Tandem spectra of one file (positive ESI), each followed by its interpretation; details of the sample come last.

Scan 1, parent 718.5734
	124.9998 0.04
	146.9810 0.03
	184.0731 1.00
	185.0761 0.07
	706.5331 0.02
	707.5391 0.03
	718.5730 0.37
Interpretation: C40H81NO7P+; most likely C40H80NO7P as [M+H]+. No structure assigned. Likely class: Glycerophospholipids. It comes off at 16.4 min.

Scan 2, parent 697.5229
	146.9786 0.19
	184.0715 0.09
	185.0691 0.04
	186.0809 0.04
	236.2332 0.04 C14H31NNa+
	264.2623 0.04
	475.4635 0.05
	514.4559 0.31 C32H61NNaO2+ loss of C5H14NO4P
	515.4623 0.18
	638.4490 0.10 C34H66NNaO6P+ loss of C3H9N
	639.4514 0.06
	697.5201 1.00 precursor
Interpretation: C37H75N2NaO6P+; most likely C37H75N2O6P as [M+Na]+. No structure assigned. It comes off at 11.1 min.

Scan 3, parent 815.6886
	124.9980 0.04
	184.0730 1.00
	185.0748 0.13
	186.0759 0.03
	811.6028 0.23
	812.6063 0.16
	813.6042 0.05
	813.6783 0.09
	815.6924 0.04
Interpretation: Unassigned. It comes off at 11.6 min.

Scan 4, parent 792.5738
	95.0843 0.06 C7H11+
	109.1006 0.07 C8H13+
	121.1018 0.06 C9H13+
	124.9989 0.07
	135.1172 0.06 C10H15+
	146.9819 0.27
	163.1459 0.04
	184.0742 1.00
	185.0761 0.20
	186.0769 0.07
	195.0037 0.07 C5H8O6P+
	198.9746 0.60
	216.9864 0.06
	247.2405 0.05 C18H31+
	265.2521 0.13 C18H33O+
	266.2566 0.05
	301.2118 0.05
	327.2262 0.04
	339.2895 0.20 C21H39O3+
	340.2940 0.04
	463.2191 0.05
	511.2422 0.04
	515.2704 0.08
	537.2608 0.05
	603.5350 0.55 C39H71O4+ loss of C3H12NO6P
	604.5385 0.23
	605.5452 0.07 C39H73O4+ loss of C3H10NO6P
	625.5212 0.04
Interpretation: Ion formula C42H83NO10P+; adduct and structure open. Likely class: Glycerophospholipids. It comes off at 13.1 min.

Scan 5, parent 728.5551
	124.9951 0.04
	135.1187 0.07
	184.0728 1.00
	185.0736 0.09
	247.2469 0.04
	265.2522 0.04
	292.3043 0.04
	308.2979 0.04
	339.2880 0.31 C21H39O3+
	340.2930 0.09
	390.2787 0.23 C27H36NO+
	462.2909 0.06
	587.5361 0.11 C39H71O3+ loss of C2H8NO4P
	588.5404 0.06
	678.5163 0.06 C40H73NO5P+ loss of CH6O2
	685.4456 0.05
	700.4857 0.08
	724.5275 0.10
	725.5349 0.16
	726.5337 0.09
	728.5449 0.24
Interpretation: Ion formula C41H79NO7P+; adduct and structure open. Likely class: Glycerophospholipids. It comes off at 12.1 min.

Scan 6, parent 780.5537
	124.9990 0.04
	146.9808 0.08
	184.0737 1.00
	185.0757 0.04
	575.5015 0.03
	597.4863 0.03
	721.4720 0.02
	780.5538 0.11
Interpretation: Ion formula C42H80NNaO8P+; adduct and structure open. Likely class: Glycerophospholipids. Another ion of the same compound would help confirm this. It comes off at 10.5 min.

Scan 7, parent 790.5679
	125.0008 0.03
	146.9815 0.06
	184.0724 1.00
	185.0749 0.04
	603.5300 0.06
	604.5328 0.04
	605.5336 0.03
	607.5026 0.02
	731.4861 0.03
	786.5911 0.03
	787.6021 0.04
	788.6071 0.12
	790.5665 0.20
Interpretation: Ion formula C44H82NNaO7P+; adduct and structure open. Likely class: Glycerophospholipids. Another ion of the same compound would help confirm this. It comes off at 10.8 min.

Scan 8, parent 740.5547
	123.1203 0.07
	146.9817 0.14
	184.0727 1.00
	185.0738 0.05
	279.2667 0.05
	361.2726 0.06
	378.2744 0.04
	484.2841 0.05
	545.4596 0.10
	549.4860 0.05
	605.5504 0.04 C39H73O4+ loss of CH7NNaO3P
	682.4819 0.04
	728.5134 0.12
	729.5190 0.05
	730.5219 0.05
	732.5490 0.08
	733.5604 0.05
	736.5376 0.05
	736.5732 0.07
	737.5747 0.05
	738.5438 0.10
	740.5536 0.25 precursor
Interpretation: Ion formula C40H80NNaO7P+; adduct and structure open. Likely class: Glycerophospholipids. Another ion of the same compound would help confirm this. It comes off at 16.4 min.

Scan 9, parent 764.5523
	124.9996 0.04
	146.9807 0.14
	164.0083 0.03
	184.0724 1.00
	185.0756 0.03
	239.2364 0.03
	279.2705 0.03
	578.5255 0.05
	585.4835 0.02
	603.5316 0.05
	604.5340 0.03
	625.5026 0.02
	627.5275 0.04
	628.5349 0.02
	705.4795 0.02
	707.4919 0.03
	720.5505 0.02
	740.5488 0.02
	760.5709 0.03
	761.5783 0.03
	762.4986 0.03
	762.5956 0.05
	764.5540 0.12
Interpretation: Ion formula C42H80NNaO7P+; adduct and structure open. Likely class: Glycerophospholipids. Another ion of the same compound would help confirm this. It comes off at 10.8 min.

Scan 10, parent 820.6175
	124.9985 0.05
	146.9794 0.06
	184.0730 1.00
	185.0753 0.11
	621.4860 0.05 C34H70O7P+ loss of C14H17N
	632.5732 0.06
	760.5825 0.07
	761.5883 0.05
	804.5357 0.06
	805.5485 0.06
	808.5793 0.08
	809.5797 0.04
	816.5974 0.05
	817.6126 0.05
	818.6063 0.06
	820.6232 0.20 precursor
Interpretation: C48H87NO7P+; most likely C48H86NO7P as [M+H]+. No structure assigned. Likely class: Glycerophospholipids. It comes off at 16.0 min.

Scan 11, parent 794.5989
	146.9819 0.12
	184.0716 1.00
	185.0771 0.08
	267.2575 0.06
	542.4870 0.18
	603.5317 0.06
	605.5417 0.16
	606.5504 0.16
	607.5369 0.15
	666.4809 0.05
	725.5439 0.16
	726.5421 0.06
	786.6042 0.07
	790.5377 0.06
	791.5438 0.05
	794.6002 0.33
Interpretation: Unassigned. It comes off at 15.3 min.

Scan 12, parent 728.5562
	95.0870 0.05
	109.0998 0.04
	111.1176 0.04
	124.9973 0.08
	135.1184 0.04
	146.9811 0.06
	155.0110 0.05
	184.0731 1.00
	185.0752 0.07
	307.2951 0.04
	308.2947 0.04 C20H38NO+
	313.2798 0.07
	337.2723 0.39 C21H37O3+
	338.2766 0.11
	339.2900 0.18 C21H39O3+
	340.2862 0.04
	390.2759 0.06
	392.2908 0.09 C20H43NO4P+
	393.3020 0.05
	460.2844 0.06
	466.3228 0.04
	537.4879 0.05 C34H65O4+ loss of C7H14NO3P
	587.5350 0.11 C39H71O3+ loss of C2H8NO4P
	588.5380 0.06
	589.5575 0.04 C39H73O3+ loss of C2H6NO4P
	725.5208 0.05
	726.5042 0.14
	728.5552 0.27 precursor
Interpretation: Ion formula C41H79NO7P+; adduct and structure open. Likely class: Glycerophospholipids. It comes off at 12.6 min.

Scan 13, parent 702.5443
	93.0686 0.04
	95.0866 0.05
	121.0997 0.05
	135.1138 0.03
	149.1331 0.04 C11H17+
	184.0728 1.00
	185.0739 0.09
	265.2558 0.04
	266.2794 0.07
	279.2689 0.03
	308.3033 0.03
	313.2701 0.05
	339.2881 0.53 C21H39O3+
	340.2933 0.14
	341.2909 0.04
	364.2596 0.17 C18H39NO4P+
	365.2762 0.05
	436.2751 0.03
	462.2982 0.05 C23H45NO6P+
	561.5229 0.12 C37H69O3+ loss of C2H8NO4P
	562.5276 0.09 C33H73NO3P+ loss of C6H4O4
	700.4876 0.06
	702.5446 0.28 precursor
Interpretation: Ion formula C39H77NO7P+; adduct and structure open. Likely class: Glycerophospholipids. It comes off at 12.2 min.

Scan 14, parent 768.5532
	120.9648 0.04
	146.9825 0.21
	164.0055 0.10
	184.0734 1.00
	185.0753 0.03
	523.4830 0.04
	546.4510 0.03
	579.5378 0.04
	605.5532 0.05
	606.5450 0.04
	621.4729 0.04
	625.5231 0.03
	627.5262 0.13
	628.5331 0.07
	631.5617 0.03
	669.4445 0.06 C37H66O8P+ loss of C6H13N
	706.5322 0.04
	707.4866 0.05
	707.5275 0.03
	725.5059 0.05 C41H74O8P+ loss of C2H5N
	728.5172 0.24 C40H75NO8P+ loss of C3H4
	729.5215 0.10
	732.5442 0.05
	745.4568 0.04
	754.5348 0.05 C42H77NO8P+ loss of CH2
	755.5406 0.04
	766.5721 0.14
	768.5534 0.23 precursor
Interpretation: Ion formula C43H79NO8P+; adduct and structure open. Likely class: Glycerophospholipids. It comes off at 16.3 min.

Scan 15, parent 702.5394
	124.9983 0.06
	149.1260 0.06
	153.1255 0.07
	155.0109 0.07 C3H8O5P+
	184.0724 1.00
	185.0721 0.07
	265.2524 0.06 C18H33O+
	266.2823 0.07 C18H36N+
	279.2687 0.06 C19H35O+
	308.2953 0.06 C20H38NO+
	313.2753 0.05
	314.2735 0.08
	339.2881 0.41 C21H39O3+
	340.2874 0.16
	364.2595 0.18 C18H39NO4P+
	365.2620 0.07
	390.2722 0.07
	561.5192 0.19 C37H69O3+ loss of C2H8NO4P
	562.5256 0.09
	702.5427 0.32 precursor
Interpretation: Ion formula C39H77NO7P+; adduct and structure open. Likely class: Glycerophospholipids. It comes off at 11.7 min.

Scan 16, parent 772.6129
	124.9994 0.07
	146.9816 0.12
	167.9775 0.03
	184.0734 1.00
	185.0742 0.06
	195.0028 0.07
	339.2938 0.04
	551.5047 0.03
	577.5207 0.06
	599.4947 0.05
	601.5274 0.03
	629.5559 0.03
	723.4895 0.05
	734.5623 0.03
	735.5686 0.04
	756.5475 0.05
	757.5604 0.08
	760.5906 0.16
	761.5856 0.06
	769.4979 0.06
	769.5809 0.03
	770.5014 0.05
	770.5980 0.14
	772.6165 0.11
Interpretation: No annotation. It comes off at 12.4 min.

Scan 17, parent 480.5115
	256.2628 0.12 C16H34NO+
	257.2639 0.04
	284.2914 0.03
	312.3245 0.03 C20H42NO+ loss of C12H24
	480.5122 1.00 precursor
Interpretation: C32H66NO+; most likely C32H65NO as [M+H]+. No structure assigned. Likely class: Fatty Acyls. It comes off at 12.3 min.
Possible structures for C32H65NO [M+H]+ (probability): N-hexadecylhexadecanamide, CCCCCCCCCCCCCCCCNC(=O)CCCCCCCCCCCCCCC (0.46) | N-tetradecyloctadecanamide, CCCCCCCCCCCCCCCCCC(=O)NCCCCCCCCCCCCCC (0.05) | N-octadecyltetradecanamide, CCCCCCCCCCCCCCCCCCNC(=O)CCCCCCCCCCCCC (0.03) | something else (0.46)

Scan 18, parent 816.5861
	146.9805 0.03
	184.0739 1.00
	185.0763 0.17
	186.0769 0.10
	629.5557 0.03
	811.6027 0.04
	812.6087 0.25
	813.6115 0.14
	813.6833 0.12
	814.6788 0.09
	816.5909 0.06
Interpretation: Ion formula C46H84NNaO7P+; adduct and structure open. Likely class: Glycerophospholipids. Another ion of the same compound would help confirm this. It comes off at 11.2 min.

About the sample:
Organism: Homo sapiens
Instrument: maXis
Run details: clinical group: cystic fibrosis; extract: ethyl acetate:methanol:water 2:2:1; material: lung tissue
Study: Cystic Fibrosis Human lung tissue
